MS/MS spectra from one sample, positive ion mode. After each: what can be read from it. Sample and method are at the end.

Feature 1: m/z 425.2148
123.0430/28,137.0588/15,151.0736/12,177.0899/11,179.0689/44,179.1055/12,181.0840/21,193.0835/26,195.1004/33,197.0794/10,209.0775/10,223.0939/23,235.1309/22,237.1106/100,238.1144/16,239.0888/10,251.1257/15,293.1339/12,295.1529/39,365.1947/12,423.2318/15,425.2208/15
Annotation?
Ion C20H34NaO8+, likely [M+Na]+ of C20H34O8; structure open. Elutes at 10.2 min.
Peak assignments: 425.2208: C20H34NaO8+ precursor; 365.1947: C18H30NaO6+ loss of C2H4O2; 251.1257: C12H20NaO4+; 239.0888: C10H16NaO5+; 235.1309: C12H20NaO3+; 223.0939: C10H16NaO4+; 209.0775: C9H14NaO4+; 197.0794: C8H14NaO4+; 195.1004: C9H16NaO3+; 193.0835: C9H14NaO3+; 181.0840: C8H14NaO3+; 179.1055: C9H16NaO2+; 179.0689: C8H12NaO3+; 177.0899: C9H14NaO2+; 151.0736: C7H12NaO2+

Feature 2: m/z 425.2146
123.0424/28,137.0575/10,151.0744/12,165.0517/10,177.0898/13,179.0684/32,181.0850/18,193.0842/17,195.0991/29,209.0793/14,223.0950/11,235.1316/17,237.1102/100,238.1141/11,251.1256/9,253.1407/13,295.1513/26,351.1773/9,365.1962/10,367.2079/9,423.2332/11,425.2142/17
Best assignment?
Ion C20H34NaO8+, likely [M+Na]+ of C20H34O8; structure open. Elutes at 10.7 min.
Peak assignments: 425.2142: C20H34NaO8+ precursor; 367.2079: C18H32NaO6+ loss of C2H2O2; 365.1962: C18H30NaO6+ loss of C2H4O2; 351.1773: C17H28NaO6+ loss of C3H6O2; 295.1513: C14H24NaO5+; 253.1407: C12H22NaO4+; 251.1256: C12H20NaO4+; 235.1316: C12H20NaO3+; 223.0950: C10H16NaO4+; 209.0793: C9H14NaO4+; 195.0991: C9H16NaO3+; 193.0842: C9H14NaO3+; 181.0850: C8H14NaO3+; 179.0684: C8H12NaO3+; 177.0898: C9H14NaO2+; 165.0517: C7H10NaO3+; 151.0744: C7H12NaO2+

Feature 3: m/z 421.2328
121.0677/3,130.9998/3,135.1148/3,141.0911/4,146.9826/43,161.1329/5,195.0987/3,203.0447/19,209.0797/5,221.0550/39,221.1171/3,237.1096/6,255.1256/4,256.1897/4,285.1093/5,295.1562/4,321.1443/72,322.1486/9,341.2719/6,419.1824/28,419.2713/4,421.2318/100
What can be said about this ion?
Ion C18H39NaO7P+, likely [M+Na]+ of C18H39O7P; structure open. Likely class: Organic phosphoric acids and derivatives. Elutes at 6.7 min.
Possible structures for C18H39O7P [M+Na]+ (probability): Tri(butoxyethyl)phosphate, CCCCOCCOP(=O)(OCCOCCCC)OCCOCCCC, p=16%; other, p=84%
Peak assignments: 421.2318: C18H39NaO7P+ precursor; 341.2719: C18H38NaO4+ loss of HPO3; 321.1443: C12H27NaO6P+; 285.1093: C10H22O7P+; 203.0447: C6H13NaO4P+; 161.1329: C12H17+; 146.9826: C2H5NaO4P+

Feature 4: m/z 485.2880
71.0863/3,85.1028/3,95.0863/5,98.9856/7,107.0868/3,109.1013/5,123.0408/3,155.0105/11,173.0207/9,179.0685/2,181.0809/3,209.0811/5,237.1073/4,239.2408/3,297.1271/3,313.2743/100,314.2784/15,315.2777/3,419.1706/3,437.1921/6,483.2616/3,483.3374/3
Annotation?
Tentative: LPG 16:0 (C22H45O9P, [M+H]+). Elutes at 6.7 min.
Peak assignments: 313.2743: C19H37O3+; 239.2408: C16H31O+; 173.0207: C3H10O6P+; 155.0105: C3H8O5P+; 109.1013: C8H13+

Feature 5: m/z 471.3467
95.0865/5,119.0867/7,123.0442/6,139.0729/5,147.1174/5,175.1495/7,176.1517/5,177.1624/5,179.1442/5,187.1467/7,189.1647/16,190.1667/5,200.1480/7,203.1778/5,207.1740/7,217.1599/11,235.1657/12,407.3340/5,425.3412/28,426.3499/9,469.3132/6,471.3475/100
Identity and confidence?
Ion formula C30H47O4+; adduct and structure open. Elutes at 6.6 min.
Peak assignments: 471.3475: C30H47O4+ precursor; 425.3412: C29H45O2+ loss of CH2O2; 407.3340: C29H43O+ loss of CH2O2 + H2O; 217.1599: C15H21O+; 207.1740: C14H23O+; 189.1647: C14H21+; 179.1442: C12H19O+; 175.1495: C13H19+; 147.1174: C11H15+; 119.0867: C9H11+; 95.0865: C7H11+

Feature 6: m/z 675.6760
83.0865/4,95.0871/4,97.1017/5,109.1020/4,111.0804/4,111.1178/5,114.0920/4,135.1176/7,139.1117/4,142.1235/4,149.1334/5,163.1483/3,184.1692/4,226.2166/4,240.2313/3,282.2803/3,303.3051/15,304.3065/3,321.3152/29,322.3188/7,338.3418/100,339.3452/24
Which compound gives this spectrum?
Ion formula C44H87N2O2+; adduct and structure open. Elutes at 9.2 min.
Peak assignments: 338.3418: C22H44NO+; 321.3152: C22H41O+; 184.1692: C11H22NO+; 149.1334: C11H17+; 142.1235: C8H16NO+; 139.1117: C9H15O+; 135.1176: C10H15+; 114.0920: C6H12NO+; 111.1178: C8H15+; 109.1020: C8H13+; 97.1017: C7H13+; 83.0865: C6H11+

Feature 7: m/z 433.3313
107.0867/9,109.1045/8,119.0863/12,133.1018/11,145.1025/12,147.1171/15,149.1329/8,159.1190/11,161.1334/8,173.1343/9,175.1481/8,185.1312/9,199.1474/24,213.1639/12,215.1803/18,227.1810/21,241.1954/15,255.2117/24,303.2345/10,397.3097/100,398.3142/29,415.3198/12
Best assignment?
Ion formula C27H45O4+; adduct and structure open. Elutes at 6.6 min.
Peak assignments: 415.3198: C27H43O3+ loss of H2O; 397.3097: C27H41O2+ loss of 2 H2O; 303.2345: C20H31O2+; 255.2117: C19H27+; 241.1954: C18H25+; 227.1810: C17H23+; 215.1803: C16H23+; 213.1639: C16H21+; 199.1474: C15H19+; 175.1481: C13H19+; 173.1343: C13H17+; 161.1334: C12H17+; 159.1190: C12H15+; 149.1329: C11H17+; 147.1171: C11H15+; 145.1025: C11H13+; 133.1018: C10H13+; 119.0863: C9H11+; 107.0867: C8H11+

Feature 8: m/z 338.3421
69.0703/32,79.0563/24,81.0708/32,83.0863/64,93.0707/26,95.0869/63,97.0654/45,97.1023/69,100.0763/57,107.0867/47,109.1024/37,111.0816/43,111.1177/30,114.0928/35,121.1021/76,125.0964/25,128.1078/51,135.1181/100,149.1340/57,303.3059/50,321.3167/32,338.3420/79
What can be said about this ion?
Ion formula C22H44NO+; adduct and structure open. Elutes at 9.1 min.
Peak assignments: 338.3420: C22H44NO+ precursor; 321.3167: C22H41O+ loss of NH3; 303.3059: C22H39+ loss of H2O + NH3; 149.1340: C11H17+; 135.1181: C10H15+; 128.1078: C7H14NO+; 125.0964: C8H13O+; 121.1021: C9H13+; 114.0928: C6H12NO+; 111.1177: C8H15+; 111.0816: C7H11O+; 109.1024: C8H13+; 107.0867: C8H11+; 100.0763: C5H10NO+; 97.1023: C7H13+; 97.0654: C6H9O+; 95.0869: C7H11+; 93.0707: C7H9+; 83.0863: C6H11+; 81.0708: C6H9+; 79.0563: C6H7+; 69.0703: C5H9+

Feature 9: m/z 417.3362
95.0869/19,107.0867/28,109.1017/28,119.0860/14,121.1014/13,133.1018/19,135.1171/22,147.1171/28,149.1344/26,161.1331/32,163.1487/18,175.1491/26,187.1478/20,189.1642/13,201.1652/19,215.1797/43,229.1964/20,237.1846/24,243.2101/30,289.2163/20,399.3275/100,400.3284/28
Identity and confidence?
Ion formula C27H45O3+; adduct and structure open. Elutes at 6.9 min.
Peak assignments: 399.3275: C27H43O2+ loss of H2O; 289.2163: C19H29O2+; 243.2101: C18H27+; 237.1846: C15H25O2+; 229.1964: C17H25+; 215.1797: C16H23+; 201.1652: C15H21+; 189.1642: C14H21+; 187.1478: C14H19+; 175.1491: C13H19+; 163.1487: C12H19+; 161.1331: C12H17+; 149.1344: C11H17+; 147.1171: C11H15+; 135.1171: C10H15+; 133.1018: C10H13+; 121.1014: C9H13+; 119.0860: C9H11+; 109.1017: C8H13+; 107.0867: C8H11+; 95.0869: C7H11+

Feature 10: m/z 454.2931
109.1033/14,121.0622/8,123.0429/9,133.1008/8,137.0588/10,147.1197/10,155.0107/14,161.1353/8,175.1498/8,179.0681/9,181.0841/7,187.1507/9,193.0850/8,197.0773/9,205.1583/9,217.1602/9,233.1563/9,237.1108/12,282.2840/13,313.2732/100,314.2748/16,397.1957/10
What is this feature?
[M+H]+ of LPE 16:0, C21H44NO7P (rule-based lipid annotation). Elutes at 6.4 min.
Peak assignments: 313.2732: C19H37O3+; 233.1563: C15H21O2+; 217.1602: C15H21O+; 205.1583: C14H21O+; 193.0850: C11H13O3+; 187.1507: C14H19+; 175.1498: C13H19+; 155.0107: C3H8O5P+; 133.1008: C10H13+; 109.1033: C8H13+

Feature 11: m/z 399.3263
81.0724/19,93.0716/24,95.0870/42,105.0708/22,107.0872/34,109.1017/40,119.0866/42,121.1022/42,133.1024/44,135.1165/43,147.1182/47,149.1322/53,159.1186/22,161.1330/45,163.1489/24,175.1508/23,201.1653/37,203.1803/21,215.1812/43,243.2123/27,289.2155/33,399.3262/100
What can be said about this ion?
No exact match. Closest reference: 5beta-Cholestane-3alpha,7alpha,26-triol, CC(CO)CCCC(C)C1CCC2C3C(O)CC4CC(O)CCC4(C)C3CCC12C ([M+H-2H2O]+ 385.3465), shifted by +13.9793 (+O -H2). That gives C27H43O2+. Likely change: CH2 oxidized to a carbonyl. The formula is firmer than the structure. May be an in-source fragment of scan 9. Elutes at 6.9 min.
Peak assignments: 399.3262: C27H43O2+ precursor; 289.2155: C19H29O2+; 243.2123: C18H27+; 215.1812: C16H23+; 203.1803: C15H23+; 201.1653: C15H21+; 175.1508: C13H19+; 163.1489: C12H19+; 161.1330: C12H17+; 159.1186: C12H15+; 149.1322: C11H17+; 147.1182: C11H15+; 135.1165: C10H15+; 133.1024: C10H13+; 121.1022: C9H13+; 119.0866: C9H11+; 109.1017: C8H13+; 107.0872: C8H11+; 105.0708: C8H9+; 95.0870: C7H11+

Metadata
Organism or sample type: Ceratotherium simum simum
Mass spectrometer: maXis
Study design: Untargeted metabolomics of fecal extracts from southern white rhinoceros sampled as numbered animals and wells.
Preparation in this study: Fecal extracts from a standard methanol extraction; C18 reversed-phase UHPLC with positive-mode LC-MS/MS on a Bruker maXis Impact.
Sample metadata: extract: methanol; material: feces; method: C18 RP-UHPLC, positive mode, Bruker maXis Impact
Project: SD Zoo - TheWilds - Maxis
Repository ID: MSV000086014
